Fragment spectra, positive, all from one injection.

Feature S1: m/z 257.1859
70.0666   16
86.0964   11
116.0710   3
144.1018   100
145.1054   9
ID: C13H25N2O3+; most likely C13H24N2O3 as [M+H]+. No structure assigned. Likely class: Carboxylic acids and derivatives. Confidence 0.99. Retention 3.6 min.
Peaks:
86.0964: C5H12N+ (loss of C8H13NO3)
144.1018: C7H14NO2+ (loss of C6H11NO)
Ranked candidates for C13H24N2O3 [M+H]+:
CCOC(=O)C1CCCN1C(=O)C(N)C(C)CC (8%)
CCOC(=O)C1CCCN1C(=O)C(N)CC(C)C (in silico) (7%)
other (85%)

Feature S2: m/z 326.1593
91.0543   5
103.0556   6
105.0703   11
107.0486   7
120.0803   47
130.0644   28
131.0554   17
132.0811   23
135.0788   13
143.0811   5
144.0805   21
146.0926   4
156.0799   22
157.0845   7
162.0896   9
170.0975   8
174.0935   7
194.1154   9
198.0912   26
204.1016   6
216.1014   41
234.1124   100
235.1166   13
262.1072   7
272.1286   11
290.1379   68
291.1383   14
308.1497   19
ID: C16H24NO6+; most likely C16H23NO6 as [M+H]+. No structure assigned. Likely class: Carboxylic acids and derivatives. Confidence 0.98. Retention 3.4 min.
Peaks:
91.0543: C7H7+
105.0703: C8H9+
107.0486: C7H7O+
120.0803: C8H10N+
130.0644: C9H8N+ (loss of C7H16O6)
132.0811: C9H10N+ (loss of C7H14O6)
144.0805: C10H10N+ (loss of C6H14O6)
156.0799: C11H10N+ (loss of C5H14O6)
198.0912: C13H12NO+ (loss of C3H12O5)
204.1016: C12H14NO2+ (loss of C4H10O4)
216.1014: C13H14NO2+ (loss of C3H10O4)
234.1124: C13H16NO3+ (loss of C3H8O3)
262.1072: C14H16NO4+ (loss of C2H8O2)
272.1286: C16H18NO3+ (loss of 3 H2O)
290.1379: C16H20NO4+ (loss of 2 H2O)
308.1497: C16H22NO5+ (loss of H2O)

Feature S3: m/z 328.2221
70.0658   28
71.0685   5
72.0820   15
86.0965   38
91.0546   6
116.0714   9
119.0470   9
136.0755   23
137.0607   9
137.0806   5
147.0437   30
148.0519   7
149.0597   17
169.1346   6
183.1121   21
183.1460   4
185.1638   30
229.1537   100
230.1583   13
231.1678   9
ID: C16H30N3O4+; most likely C16H29N3O4 as [M+H]+. No structure assigned. Confidence 0.99. Retention 3.0 min.
Peaks:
70.0658: C4H8N+
86.0965: C5H12N+
91.0546: C7H7+
136.0755: C8H10NO+ (loss of C8H20N2O3)
147.0437: C9H7O2+ (loss of C7H23N3O2)
149.0597: C9H9O2+ (loss of C7H21N3O2)
183.1121: C9H15N2O2+ (loss of C7H15NO2)
185.1638: C10H21N2O+ (loss of C6H9NO3)
229.1537: C11H21N2O3+ (loss of C5H9NO)
Ranked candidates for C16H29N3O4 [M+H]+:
Diprotin B, CC(C)CC(NC(=O)C1CCCN1C(=O)C(N)C(C)C)C(=O)O (22%)
CCC(C)C(NC(=O)C1CCCN1C(=O)C(N)C(C)C)C(=O)O (13%)
Val-Leu-Pro, CC(C)CC(NC(=O)C(N)C(C)C)C(=O)N1CCCC1C(=O)O (6%)
other (59%)

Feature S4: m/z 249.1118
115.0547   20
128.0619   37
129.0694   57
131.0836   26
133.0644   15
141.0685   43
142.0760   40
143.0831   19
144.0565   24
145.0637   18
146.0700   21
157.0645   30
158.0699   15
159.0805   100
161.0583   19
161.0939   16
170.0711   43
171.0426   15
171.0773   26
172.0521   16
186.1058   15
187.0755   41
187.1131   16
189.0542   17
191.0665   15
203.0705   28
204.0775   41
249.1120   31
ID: The ion is C14H17O4+. Confidence 1.00. Retention 3.8 min.
Peaks:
115.0547: C9H7+ (loss of C5H10O4)
128.0619: C10H8+•
129.0694: C10H9+ (loss of C4H8O4)
133.0644: C9H9O+ (loss of C5H8O3)
141.0685: C11H9+ (loss of C3H8O4)
144.0565: C10H8O+•
145.0637: C10H9O+ (loss of C4H8O3)
157.0645: C11H9O+ (loss of C3H8O3)
159.0805: C11H11O+ (loss of C3H6O3)
161.0583: C10H9O2+ (loss of C4H8O2)
170.0711: C12H10O+•
171.0426: C11H7O2+ (loss of C3H10O2)
172.0521: C11H8O2+•
187.0755: C12H11O2+ (loss of C2H6O2)
189.0542: C11H9O3+ (loss of C3H8O)
203.0705: C12H11O3+ (loss of C2H6O)
204.0775: C12H12O3+•
249.1120: C14H17O4+ (precursor)

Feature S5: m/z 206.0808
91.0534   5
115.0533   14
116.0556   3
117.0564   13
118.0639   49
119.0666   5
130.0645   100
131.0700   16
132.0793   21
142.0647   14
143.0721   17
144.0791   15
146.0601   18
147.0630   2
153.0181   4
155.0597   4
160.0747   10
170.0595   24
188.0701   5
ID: Putatively Indolelactic acid (C11H11NO3, [M+H]+): O=C(O)C(O)Cc1c[nH]c2ccccc12. Belongs to Indoles and derivatives. Retention 3.2 min.
Peaks:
91.0534: C7H7+ (loss of C4H5NO3)
115.0533: C9H7+ (loss of C2H5NO3)
117.0564: C8H7N+•
118.0639: C8H8N+ (piece *c1c[nH]c2ccccc12)
130.0645: C9H8N+ indolylmethyl (quinolinium)
142.0647: C10H8N+ (loss of CH2O2 + H2O)
143.0721: C10H9N+•
146.0601: C9H8NO+ (loss of C2H4O2)
160.0747: C10H10NO+ (loss of CH2O2)
170.0595: C11H8NO+ (loss of 2 H2O)
188.0701: C11H10NO2+ (loss of H2O)

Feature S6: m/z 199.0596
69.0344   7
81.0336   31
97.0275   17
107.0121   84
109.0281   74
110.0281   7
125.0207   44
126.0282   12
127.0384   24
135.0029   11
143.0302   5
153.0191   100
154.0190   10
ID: No annotation. Retention 3.2 min.

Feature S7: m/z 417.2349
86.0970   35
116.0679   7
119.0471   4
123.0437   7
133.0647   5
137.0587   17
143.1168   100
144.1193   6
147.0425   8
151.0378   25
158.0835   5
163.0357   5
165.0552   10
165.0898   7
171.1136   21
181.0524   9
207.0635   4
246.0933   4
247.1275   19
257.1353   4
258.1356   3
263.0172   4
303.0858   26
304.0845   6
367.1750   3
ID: C18H33N4O7+; most likely C18H32N4O7 as [M+H]+. No structure assigned. Confidence 0.93. Retention 3.1 min.
Peaks:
86.0970: C5H12N+
123.0437: C7H7O2+
133.0647: C9H9O+
137.0587: C8H9O2+
143.1168: C7H15N2O+
151.0378: C8H7O3+
165.0552: C9H9O3+
165.0898: C10H13O2+
247.1275: C10H19N2O5+ (loss of C8H14N2O2)

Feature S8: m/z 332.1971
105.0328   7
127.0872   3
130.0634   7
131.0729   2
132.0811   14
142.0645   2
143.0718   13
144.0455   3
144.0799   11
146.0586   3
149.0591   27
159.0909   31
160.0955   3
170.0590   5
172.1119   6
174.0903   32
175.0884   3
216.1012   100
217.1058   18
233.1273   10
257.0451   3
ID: C18H26N3O3+; most likely C18H25N3O3 as [M+H]+. No structure assigned. Likely class: Carboxylic acids and derivatives. Confidence 0.99. Retention 4.3 min.
Peaks:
105.0328: C7H5O+
132.0811: C9H10N+
143.0718: C10H9N+•
144.0799: C10H10N+ (loss of C8H16N2O3)
149.0591: C9H9O2+ (loss of C9H17N3O)
159.0909: C10H11N2+ (loss of C8H15NO3)
170.0590: C11H8NO+ (loss of C7H18N2O2)
172.1119: C12H14N+ (loss of C6H12N2O3)
174.0903: C11H12NO+ (loss of C7H14N2O2)
216.1012: C13H14NO2+ (loss of C5H12N2O)
233.1273: C13H17N2O2+ (loss of C5H9NO)
Ranked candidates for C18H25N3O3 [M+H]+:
CCOC(=O)C(Cc1c[nH]c2ccccc12)NC(=O)C(N)C(C)C (in silico) (22%)
other (78%)

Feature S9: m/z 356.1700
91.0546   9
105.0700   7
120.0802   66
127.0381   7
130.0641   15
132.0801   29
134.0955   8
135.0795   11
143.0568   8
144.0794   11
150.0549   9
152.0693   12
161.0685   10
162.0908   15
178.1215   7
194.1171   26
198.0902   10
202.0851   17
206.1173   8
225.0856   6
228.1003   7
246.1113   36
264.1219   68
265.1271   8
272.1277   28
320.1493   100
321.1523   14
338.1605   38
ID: C17H26NO7+; most likely C17H25NO7 as [M+H]+. No structure assigned. Likely class: Carboxylic acids and derivatives. Confidence 0.98. Retention 3.2 min.
Peaks:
91.0546: C7H7+
105.0700: C8H9+
120.0802: C8H10N+
127.0381: C6H7O3+
130.0641: C9H8N+
132.0801: C9H10N+
134.0955: C9H12N+
135.0795: C9H11O+
144.0794: C10H10N+
150.0549: C8H8NO2+
152.0693: C8H10NO2+
162.0908: C10H12NO+ (loss of C7H14O6)
178.1215: C11H16NO+ (loss of C6H10O6)
194.1171: C11H16NO2+ (loss of C6H10O5)
206.1173: C12H16NO2+ (loss of C5H10O5)
228.1003: C14H14NO2+ (loss of C3H12O5)
246.1113: C14H16NO3+ (loss of C3H10O4)
264.1219: C14H18NO4+ (loss of C3H8O3)
272.1277: C16H18NO3+ (loss of CH8O4)
320.1493: C17H22NO5+ (loss of 2 H2O)
338.1605: C17H24NO6+ (loss of H2O)

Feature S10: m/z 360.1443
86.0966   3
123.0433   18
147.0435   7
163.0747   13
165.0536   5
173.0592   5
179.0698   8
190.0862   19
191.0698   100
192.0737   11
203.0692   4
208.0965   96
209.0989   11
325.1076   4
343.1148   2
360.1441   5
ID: C19H22NO6+; most likely C19H21NO6 as [M+H]+. No structure assigned. Likely class: Flavonoids. Confidence 0.97. Retention 3.3 min.
Peaks:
123.0433: C7H7O2+
147.0435: C9H7O2+
163.0747: C10H11O2+ (loss of C9H11NO4)
165.0536: C9H9O3+ (loss of C10H13NO3)
173.0592: C11H9O2+ (loss of C8H13NO4)
179.0698: C10H11O3+ (loss of C9H11NO3)
190.0862: C11H12NO2+ (loss of C8H10O4)
191.0698: C11H11O3+ (loss of C8H11NO3)
203.0692: C12H11O3+ (loss of C7H11NO3)
208.0965: C11H14NO3+ (loss of C8H8O3)
360.1441: C19H22NO6+ (precursor)
Ranked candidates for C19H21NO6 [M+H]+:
Oc1ccc(C2Oc3cc(O)c(C4CCCN4)c(O)c3CC2O)cc1O (in silico) (12%)
Oc1ccc(C2Oc3c(c(O)cc(O)c3C3CCCN3)CC2O)cc1O (in silico) (3%)
other (85%)

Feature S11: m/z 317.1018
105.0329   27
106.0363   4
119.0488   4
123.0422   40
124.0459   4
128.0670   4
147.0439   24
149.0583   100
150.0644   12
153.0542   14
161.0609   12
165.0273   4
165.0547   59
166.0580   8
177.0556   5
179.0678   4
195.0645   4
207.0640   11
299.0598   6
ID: The ion is C17H17O6+. Confidence 0.98. Retention 3.1 min.
Peaks:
105.0329: C7H5O+
147.0439: C9H7O2+ (loss of C8H10O4)
149.0583: C9H9O2+ (loss of C8H8O4)
153.0542: C8H9O3+ (loss of C9H8O3)
165.0547: C9H9O3+ (loss of C8H8O3)
195.0645: C10H11O4+ (loss of C7H6O2)
207.0640: C11H11O4+ (loss of C6H6O2)

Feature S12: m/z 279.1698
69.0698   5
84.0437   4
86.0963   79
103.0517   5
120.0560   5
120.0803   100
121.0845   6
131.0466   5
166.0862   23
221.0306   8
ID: Neutral formula C15H22N2O3 ([M+H]+); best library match H-Leu-Phe-OH, SMILES CC(C)CC(N)C(=O)NC(Cc1ccccc1)C(=O)O. A positional isomer or stereoisomer could give the same spectrum. Belongs to Organic acids and derivatives / Carboxylic acids and derivatives. Retention 3.3 min.
Peaks:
69.0698: C5H9+
86.0963: C5H12N+ (loss of C10H11NO3)
120.0803: C8H10N+ (loss of C7H13NO3)
166.0862: C9H12NO2+ (loss of C6H11NO)

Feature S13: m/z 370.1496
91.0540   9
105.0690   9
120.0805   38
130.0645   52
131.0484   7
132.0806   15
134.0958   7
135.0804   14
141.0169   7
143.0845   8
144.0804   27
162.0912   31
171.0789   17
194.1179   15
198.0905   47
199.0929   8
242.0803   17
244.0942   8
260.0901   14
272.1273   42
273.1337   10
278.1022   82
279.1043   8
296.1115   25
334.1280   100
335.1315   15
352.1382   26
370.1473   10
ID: C17H24NO8+; most likely C17H23NO8 as [M+H]+. No structure assigned. Likely class: Carboxylic acids and derivatives. Confidence 0.98. Retention 3.3 min.
Peaks:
91.0540: C7H7+
105.0690: C8H9+
120.0805: C8H10N+
130.0645: C9H8N+
131.0484: C9H7O+
132.0806: C9H10N+
134.0958: C9H12N+
135.0804: C9H11O+
141.0169: C6H5O4+
143.0845: C11H11+
144.0804: C10H10N+
162.0912: C10H12NO+
171.0789: C12H11O+ (loss of C5H13NO7)
194.1179: C11H16NO2+ (loss of C6H8O6)
198.0905: C13H12NO+ (loss of C4H12O7)
242.0803: C14H12NO3+ (loss of C3H12O5)
260.0901: C14H14NO4+ (loss of C3H10O4)
272.1273: C16H18NO3+ (loss of CH6O5)
278.1022: C14H16NO5+ (loss of C3H8O3)
296.1115: C14H18NO6+ (loss of C3H6O2)
334.1280: C17H20NO6+ (loss of 2 H2O)
352.1382: C17H22NO7+ (loss of H2O)
370.1473: C17H24NO8+ (precursor)
Ranked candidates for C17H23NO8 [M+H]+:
CCOC(=O)C(Cc1ccccc1)NC(=O)C1OC(O)C(O)C(O)C1O (in silico) (18%)
other (82%)

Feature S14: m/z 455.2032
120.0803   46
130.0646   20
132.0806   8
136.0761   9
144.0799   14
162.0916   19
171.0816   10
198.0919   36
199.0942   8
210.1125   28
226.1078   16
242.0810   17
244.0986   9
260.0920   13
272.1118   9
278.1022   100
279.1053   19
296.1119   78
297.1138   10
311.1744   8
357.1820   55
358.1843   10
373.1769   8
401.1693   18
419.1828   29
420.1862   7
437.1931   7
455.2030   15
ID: C21H31N2O9+; most likely C21H30N2O9 as [M+H]+. No structure assigned. Confidence 0.91. Retention 3.6 min.
Peaks:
120.0803: C8H10N+
130.0646: C9H8N+
132.0806: C9H10N+
136.0761: C8H10NO+
144.0799: C10H10N+
162.0916: C10H12NO+
198.0919: C13H12NO+
210.1125: C11H16NO3+
226.1078: C11H16NO4+
242.0810: C14H12NO3+
260.0920: C14H14NO4+ (loss of C7H17NO5)
272.1118: C12H18NO6+ (loss of C9H13NO3)
278.1022: C14H16NO5+ (loss of C7H15NO4)
296.1119: C14H18NO6+ (loss of C7H13NO3)
311.1744: C19H23N2O2+ (loss of C2H8O7)
357.1820: C20H25N2O4+ (loss of CH6O5)
373.1769: C20H25N2O5+ (loss of CH6O4)
401.1693: C21H25N2O6+ (loss of 3 H2O)
419.1828: C21H27N2O7+ (loss of 2 H2O)
437.1931: C21H29N2O8+ (loss of H2O)
455.2030: C21H31N2O9+ (precursor)

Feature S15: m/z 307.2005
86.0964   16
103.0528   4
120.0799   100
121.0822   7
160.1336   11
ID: C17H27N2O3+; most likely C17H26N2O3 as [M+H]+. No structure assigned. Likely class: Carboxylic acids and derivatives. Confidence 1.00. Retention 4.5 min.
Peaks:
86.0964: C5H12N+
120.0799: C8H10N+ (loss of C9H17NO3)
160.1336: C8H18NO2+ (loss of C9H9NO)
Ranked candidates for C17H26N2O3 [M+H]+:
CCOC(=O)C(CC(C)C)NC(=O)C(N)Cc1ccccc1 (in silico) (20%)
other (80%)

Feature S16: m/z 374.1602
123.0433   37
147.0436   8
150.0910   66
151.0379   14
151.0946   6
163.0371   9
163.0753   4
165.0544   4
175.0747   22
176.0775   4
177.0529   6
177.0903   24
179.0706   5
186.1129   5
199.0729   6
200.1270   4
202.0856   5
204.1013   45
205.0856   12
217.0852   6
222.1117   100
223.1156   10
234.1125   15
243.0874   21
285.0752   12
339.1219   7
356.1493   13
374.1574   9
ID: C20H24NO6+; most likely C20H23NO6 as [M+H]+. No structure assigned. Likely class: Flavonoids. Confidence 0.96. Retention 3.3 min.
Peaks:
123.0433: C7H7O2+
147.0436: C9H7O2+
150.0910: C9H12NO+
151.0379: C8H7O3+
163.0753: C10H11O2+
165.0544: C9H9O3+
175.0747: C11H11O2+ (loss of C9H13NO4)
177.0903: C11H13O2+ (loss of C9H11NO4)
179.0706: C10H11O3+ (loss of C10H13NO3)
186.1129: C9H16NO3+ (loss of C11H8O3)
200.1270: C10H18NO3+ (loss of C10H6O3)
202.0856: C12H12NO2+ (loss of C8H12O4)
204.1013: C12H14NO2+ (loss of C8H10O4)
205.0856: C12H13O3+ (loss of C8H11NO3)
217.0852: C13H13O3+ (loss of C7H11NO3)
222.1117: C12H16NO3+ (loss of C8H8O3)
234.1125: C13H16NO3+ (loss of C7H8O3)
243.0874: C14H13NO3+•
285.0752: C16H13O5+ (loss of C4H11NO)
339.1219: C20H19O5+ (loss of H2O + NH3)
356.1493: C20H22NO5+ (loss of H2O)
374.1574: C20H24NO6+ (precursor)
Ranked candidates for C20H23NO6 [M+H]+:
Oc1ccc(C2Oc3cc(O)c(C4CCCCN4)c(O)c3CC2O)cc1O (in silico) (8%)
Oc1ccc(C2Oc3c(c(O)cc(O)c3C3CCCCN3)CC2O)cc1O (in silico) (4%)
other (88%)

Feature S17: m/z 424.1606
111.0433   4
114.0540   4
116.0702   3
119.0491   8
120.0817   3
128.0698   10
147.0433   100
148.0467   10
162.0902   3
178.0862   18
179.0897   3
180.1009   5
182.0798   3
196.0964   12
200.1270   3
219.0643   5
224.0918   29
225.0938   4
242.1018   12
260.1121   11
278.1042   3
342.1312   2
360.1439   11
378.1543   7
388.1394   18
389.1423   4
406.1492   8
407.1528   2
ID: C20H26NO9+; most likely C20H25NO9 as [M+H]+. No structure assigned. Confidence 0.99. Retention 3.3 min.
Peaks:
114.0540: C5H8NO2+
119.0491: C8H7O+
128.0698: C6H10NO2+
147.0433: C9H7O2+
178.0862: C10H12NO2+
180.1009: C10H14NO2+
196.0964: C10H14NO3+
219.0643: C12H11O4+
224.0918: C11H14NO4+
242.1018: C11H16NO5+ (loss of C9H10O4)
260.1121: C11H18NO6+ (loss of C9H8O3)
360.1439: C19H22NO6+ (loss of CH2O2 + H2O)
378.1543: C19H24NO7+ (loss of CH2O2)
388.1394: C20H22NO7+ (loss of 2 H2O)
406.1492: C20H24NO8+ (loss of H2O)
Ranked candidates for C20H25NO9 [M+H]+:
O=C(C=Cc1ccc(O)cc1)OCC1OC(O)(CN2CCCC2C(=O)O)C(O)C1O (in silico) (10%)
O=C(C=Cc1ccc(O)cc1)OC1COC(O)(CN2CCCC2C(=O)O)C(O)C1O (in silico) (4%)
other (86%)

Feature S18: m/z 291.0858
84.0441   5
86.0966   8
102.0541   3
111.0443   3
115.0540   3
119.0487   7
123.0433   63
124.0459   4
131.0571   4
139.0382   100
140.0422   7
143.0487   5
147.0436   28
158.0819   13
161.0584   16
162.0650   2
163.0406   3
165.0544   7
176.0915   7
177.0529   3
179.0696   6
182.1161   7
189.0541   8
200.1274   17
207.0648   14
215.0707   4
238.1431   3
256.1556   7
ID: Tentative: epicatechin (C15H14O6, [M+H]+), c1cc(O)c(O)cc1C1Oc2cc(O)cc(O)c2CC1O, or a close isomer. Ambiguous: 3`,4,4`,5,7-Pentahydroxyflavan (Oc1cc(O)c2c(c1)OC(c1ccc(O)c(O)c1)CC2O) fits too. (Phenylpropanoids and polyketides > Flavonoids). Retention 3.1 min.
Peaks:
111.0443: C6H7O2+ (loss of C9H8O4)
115.0540: C9H7+ (loss of C6H8O6)
119.0487: C8H7O+ (loss of C7H8O5)
123.0433: C7H7O2+ (loss of C8H8O4)
139.0382: C7H7O3+ (loss of C8H8O3)
143.0487: C10H7O+ (loss of C5H8O5)
147.0436: C9H7O2+ (loss of C6H8O4)
161.0584: C10H9O2+ (loss of C5H6O4)
165.0544: C9H9O3+ (loss of C6H6O3)
179.0696: C10H11O3+ (loss of C5H4O3)
189.0541: C11H9O3+ (loss of C4H6O3)
207.0648: C11H11O4+ (loss of C4H4O2)

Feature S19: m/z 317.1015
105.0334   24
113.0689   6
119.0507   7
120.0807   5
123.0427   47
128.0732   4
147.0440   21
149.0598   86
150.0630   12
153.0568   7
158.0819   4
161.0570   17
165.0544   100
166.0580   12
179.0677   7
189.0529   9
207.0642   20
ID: The ion is C17H17O6+. Confidence 1.00. Retention 3.1 min.
Peaks:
105.0334: C7H5O+
123.0427: C7H7O2+ (loss of C10H10O4)
147.0440: C9H7O2+ (loss of C8H10O4)
149.0598: C9H9O2+ (loss of C8H8O4)
165.0544: C9H9O3+ (loss of C8H8O3)
189.0529: C11H9O3+ (loss of C6H8O3)
207.0642: C11H11O4+ (loss of C6H6O2)

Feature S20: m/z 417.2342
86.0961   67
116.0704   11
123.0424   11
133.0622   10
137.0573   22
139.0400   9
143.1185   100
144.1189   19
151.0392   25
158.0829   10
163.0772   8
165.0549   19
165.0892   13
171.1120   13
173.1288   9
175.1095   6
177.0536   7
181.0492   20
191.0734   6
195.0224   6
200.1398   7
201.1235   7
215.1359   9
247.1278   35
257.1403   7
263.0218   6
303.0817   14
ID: C18H33N4O7+; most likely C18H32N4O7 as [M+H]+. No structure assigned. Confidence 0.91. Retention 3.0 min.
Peaks:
86.0961: C5H12N+
116.0704: C5H10NO2+
123.0424: C5H5N3O+•
137.0573: C6H7N3O+•
143.1185: C7H15N2O+
151.0392: C8H7O3+
165.0549: C9H9O3+
165.0892: C8H11N3O+•
171.1120: C8H15N2O2+
173.1288: C8H17N2O2+
177.0536: C10H9O3+
200.1398: C9H18N3O2+
201.1235: C9H17N2O3+
247.1278: C10H19N2O5+ (loss of C8H14N2O2)

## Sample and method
Source given for the study: food fermentation metagenome
Instrument: maXis
Study design: Untargeted LC-MS/MS metabolomics of commercial and homemade fermented beverages and related liquid foods (beer, wine, kombucha, spirits, kefir and others) from the Global FoodOmics project. Samples differ by product type and there is no experimental intervention.
Preparation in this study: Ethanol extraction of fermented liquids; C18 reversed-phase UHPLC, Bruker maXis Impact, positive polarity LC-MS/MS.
This injection: material: Wine_table_red; setting: beverage; method: C18 RP-UHPLC, positive mode, maXis Impact; food ontology: zinfindel, red; extract: ethanol
Data set: GFOP - Food - Plate3 fermentedLQ
